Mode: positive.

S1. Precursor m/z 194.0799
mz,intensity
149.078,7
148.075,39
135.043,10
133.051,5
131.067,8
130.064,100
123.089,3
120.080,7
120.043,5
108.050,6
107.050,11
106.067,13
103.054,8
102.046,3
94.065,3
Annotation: Fragments: 148.075 C9H10NO+, 135.043 C8H7O2+, 130.064 C9H8N+, 103.054 C8H7+. Ion C10H12NO3+, likely [M+H]+ of C10H11NO3; structure open. RT 3.2 min.
Candidates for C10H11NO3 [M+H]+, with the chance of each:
  0.46 4-(2-aminophenyl)-4-oxobutanoic acid, Nc1ccccc1C(=O)CCC(=O)O
  0.54 something else

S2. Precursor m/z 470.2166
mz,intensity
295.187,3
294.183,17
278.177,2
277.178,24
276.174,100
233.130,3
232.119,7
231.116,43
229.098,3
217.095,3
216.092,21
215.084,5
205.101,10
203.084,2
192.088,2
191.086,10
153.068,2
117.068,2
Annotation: Fragments: 294.183 C20H24NO+, 276.174 C20H22N+, 231.116 C18H15+, 205.101 C16H13+. Ion C26H32NO7+, likely [M+H]+ of C26H31NO7; structure open. Likely class: Organooxygen compounds. RT 3.3 min.
Candidates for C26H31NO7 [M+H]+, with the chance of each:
  0.18 CN(C)CCC=C1c2ccccc2CC(OC2OC(C(=O)O)C(O)C(O)C2O)c2ccccc21 (in silico)
  0.09 C[N+](C)(CCC=C1c2ccccc2CC(O)c2ccccc21)C1OC(C(=O)[O-])C(O)C(O)C1O
  0.73 something else

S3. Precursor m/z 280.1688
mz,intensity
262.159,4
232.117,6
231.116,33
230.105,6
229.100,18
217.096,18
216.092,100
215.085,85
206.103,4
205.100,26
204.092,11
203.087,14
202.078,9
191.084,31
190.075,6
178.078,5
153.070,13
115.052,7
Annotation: Fragments: 231.116 C18H15+, 191.084 C15H11+. The ion is C19H22NO+. Likely class: Dibenzocycloheptenes. RT 3.5 min.

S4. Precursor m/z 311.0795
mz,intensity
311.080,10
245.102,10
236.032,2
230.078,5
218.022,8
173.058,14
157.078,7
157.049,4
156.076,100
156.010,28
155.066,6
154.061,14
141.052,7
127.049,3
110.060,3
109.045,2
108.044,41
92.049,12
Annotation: Fragment formulas: 156.076 C6H10N3O2+, 156.010 C6H6NO2S+, 154.061 C6H8N3O2+, 108.044 C6H6NO+. The ion is C12H15N4O4S+. Likely class: Benzene and substituted derivatives. RT 3.8 min.

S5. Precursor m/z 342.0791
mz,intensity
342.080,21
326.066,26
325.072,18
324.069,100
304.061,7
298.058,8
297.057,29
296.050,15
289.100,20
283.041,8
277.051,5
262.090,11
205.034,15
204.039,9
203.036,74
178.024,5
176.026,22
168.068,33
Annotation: Neutral formula C18H13ClFN3O ([M+H]+); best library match alpha-Hydroxymidazolam, SMILES OCc1ncc2n1-c1ccc(Cl)cc1C(c1ccccc1F)=NC2. RT 3.9 min.

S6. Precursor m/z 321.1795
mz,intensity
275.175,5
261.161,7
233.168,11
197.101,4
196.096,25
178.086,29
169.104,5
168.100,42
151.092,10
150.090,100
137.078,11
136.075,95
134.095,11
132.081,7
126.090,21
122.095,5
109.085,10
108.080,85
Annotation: Ion C17H25N2O4+, likely [M+H]+ of C17H24N2O4; structure open. RT 3.9 min.

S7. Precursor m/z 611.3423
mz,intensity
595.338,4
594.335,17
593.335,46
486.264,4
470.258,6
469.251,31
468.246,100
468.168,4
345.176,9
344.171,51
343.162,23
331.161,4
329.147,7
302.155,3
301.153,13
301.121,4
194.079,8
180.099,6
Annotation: Assigned ions: 468.246 C26H34N3O5+, 343.162 C19H23N2O4+, 301.153 C17H21N2O3+, 194.079 C10H12NO3+. Ion C33H47N4O7+, likely [M+H]+ of C33H46N4O7; structure open. Likely class: Tetrapyrroles and derivatives. RT 4.0 min.
Candidates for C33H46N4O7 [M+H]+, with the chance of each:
  0.06 CCC1C(C=C2NC(Cc3[nH]c(CC4NC(=O)C(C(C)O)=C4C)c(C)c3CCC(=O)O)=C(CCC(=O)O)C2C)NC(=O)C1C
  0.06 CC=C1C(O)NC(Cc2[nH]c(C=c3[nH]c(=C(O)C4NC(=O)C(C)C4CC)c(C)c3CCC(=O)O)c(CCC(=O)O)c2C)C1C
  0.88 something else

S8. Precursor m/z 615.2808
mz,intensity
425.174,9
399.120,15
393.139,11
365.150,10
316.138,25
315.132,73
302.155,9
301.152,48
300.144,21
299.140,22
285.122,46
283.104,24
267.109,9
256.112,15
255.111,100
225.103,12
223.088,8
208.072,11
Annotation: Peaks explained: 315.132 C17H19N2O4+, 255.111 C15H15N2O2+. Ion C34H39N4O7+, likely [M+H]+ of C34H38N4O7; structure open. RT 4.1 min.

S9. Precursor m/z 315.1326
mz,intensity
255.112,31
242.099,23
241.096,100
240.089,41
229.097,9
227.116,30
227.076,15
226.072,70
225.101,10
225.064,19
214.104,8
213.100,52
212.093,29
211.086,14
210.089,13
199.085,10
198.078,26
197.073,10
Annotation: Main product ions: 241.096 C14H13N2O2+, 213.100 C13H13N2O+. Ion C17H19N2O4+, likely [M+H]+ of C17H18N2O4; structure open. RT 4.3 min.

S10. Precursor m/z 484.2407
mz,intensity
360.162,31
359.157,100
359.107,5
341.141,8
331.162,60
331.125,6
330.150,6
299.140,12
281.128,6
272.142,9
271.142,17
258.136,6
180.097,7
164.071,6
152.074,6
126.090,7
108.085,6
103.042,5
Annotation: Assigned ions: 359.157 C19H23N2O5+, 331.162 C18H23N2O4+, 271.142 C16H19N2O2+. The ion is C26H34N3O6+. Likely class: Tetrapyrroles and derivatives. RT 4.4 min.

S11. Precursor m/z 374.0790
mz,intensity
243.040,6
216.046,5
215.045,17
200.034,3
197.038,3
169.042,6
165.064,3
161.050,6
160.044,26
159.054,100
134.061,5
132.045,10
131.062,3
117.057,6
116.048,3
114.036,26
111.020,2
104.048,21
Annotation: Assigned ions: 134.061 C5H9FNO2+, 104.048 C7H6N+. Ion C15H15F3N3O3S+; neutral C15H14F3N3O3S, RDBE 9; structure open. RT 4.5 min.

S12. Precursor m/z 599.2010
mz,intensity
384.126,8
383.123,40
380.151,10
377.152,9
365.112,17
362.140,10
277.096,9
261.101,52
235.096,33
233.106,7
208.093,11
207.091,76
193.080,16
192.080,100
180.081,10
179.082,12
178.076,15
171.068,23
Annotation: Peaks explained: 192.080 C14H10N+, 171.068 C8H12ClN2+. Ion C28H32ClN6O7+, likely [M+H]+ of C28H31ClN6O7; structure open. Likely class: Benzene and substituted derivatives. RT 4.6 min.
Candidates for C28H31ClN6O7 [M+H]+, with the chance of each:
  0.41 losartan n2-glucuronide, CCCCc1nc(Cl)c(CO)n1Cc1ccc(-c2ccccc2-c2nnn(C3OC(C(=O)O)C(O)C(O)C3O)n2)cc1
  0.27 CCCCc1nc(Cl)c(CO)n1Cc1ccc(-c2ccccc2-c2nnnn2C2OC(C(=O)O)C(O)C(O)C2O)cc1
  0.03 CCCCc1nc(Cl)c(COC2OC(C(=O)O)C(O)C(O)C2O)n1Cc1ccc(-c2ccccc2-c2nn[nH]n2)cc1
  0.29 something else

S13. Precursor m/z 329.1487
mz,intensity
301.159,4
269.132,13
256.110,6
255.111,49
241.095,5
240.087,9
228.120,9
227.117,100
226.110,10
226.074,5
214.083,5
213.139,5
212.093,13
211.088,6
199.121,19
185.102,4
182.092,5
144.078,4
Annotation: Main product ions: 255.111 C15H15N2O2+, 241.095 C14H13N2O2+, 227.117 C14H15N2O+, 199.121 C13H15N2+. Ion C18H21N2O4+, likely [M+H]+ of C18H20N2O4; structure open. RT 4.6 min.
Candidates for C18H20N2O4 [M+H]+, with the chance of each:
  0.18 C=CC1=C(C)C(=O)NC1=Cc1[nH]c(C=O)c(CCC(=O)OC)c1C
  0.06 C=CC1=C(C)C(=Cc2[nH]c(C=O)c(CCC(=O)OC)c2C)NC1=O
  0.03 CCC1=C2CCc3c([nH]c(C=O)c3CCC(=O)OC)C=C2NC1=O
  0.73 something else

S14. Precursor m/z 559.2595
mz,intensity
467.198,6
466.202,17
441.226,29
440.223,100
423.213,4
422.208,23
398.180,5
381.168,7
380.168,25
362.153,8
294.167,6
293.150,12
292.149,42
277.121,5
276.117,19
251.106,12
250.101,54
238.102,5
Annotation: Fragment formulas: 381.168 C23H25O5+, 292.149 C20H19FN+, 276.117 C19H15FN+, 250.101 C17H13FN+. Ion C33H36FN2O5+, likely [M+H]+ of C33H35FN2O5; structure open. Likely class: Pyrroles. RT 5.8 min.

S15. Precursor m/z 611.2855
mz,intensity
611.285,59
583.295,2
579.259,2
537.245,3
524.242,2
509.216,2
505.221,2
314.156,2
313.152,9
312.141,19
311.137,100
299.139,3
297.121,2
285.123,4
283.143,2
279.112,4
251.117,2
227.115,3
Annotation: Ion C35H39N4O6+, likely [M+H]+ of C35H38N4O6; structure open. Likely class: Tetrapyrroles and derivatives. RT 6.5 min.
Candidates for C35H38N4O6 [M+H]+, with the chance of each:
  0.30 C=CC1=C(C)C(C=c2[nH]c(=Cc3[nH]c(C=C4NC(=O)C(C)=C4C=C)c(C)c3CCC(=O)OC)c(CCC(=O)OC)c2C)=NC1=O
  0.04 C=CC1=C(C)C(C=C2NC(=O)C(CCC(=O)OC)=C2C)=NC1=Cc1[nH]c(C=C2NC(=O)C(CCC(=O)OC)=C2C)c(C=C)c1C
  0.03 C=CC1=C(C)C(=O)NC1=Cc1[nH]c(C=c2[nH]c(=CC3=NC(=O)C(C)=C3C=C)c(C)c2CCC(=O)OC)c(CCC(=O)OC)c1C
  0.63 something else

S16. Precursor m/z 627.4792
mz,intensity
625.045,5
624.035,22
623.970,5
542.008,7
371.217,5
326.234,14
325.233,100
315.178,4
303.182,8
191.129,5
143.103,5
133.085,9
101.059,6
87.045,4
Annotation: The ion is C34H68NaO8+. RT 7.1 min.

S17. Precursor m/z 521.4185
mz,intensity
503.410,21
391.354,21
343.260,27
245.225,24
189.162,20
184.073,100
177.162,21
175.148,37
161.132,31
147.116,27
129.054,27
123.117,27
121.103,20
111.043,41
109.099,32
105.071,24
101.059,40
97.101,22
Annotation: C32H57O5+ fits the precursor and fragments; [M+H]+ of C32H56O5. Structure not assigned. RT 8.3 min.

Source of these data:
Organism: Homo sapiens
Mass spectrometer: maXis
Sample metadata: material: plasma
Study: S aureus infection biomarkers
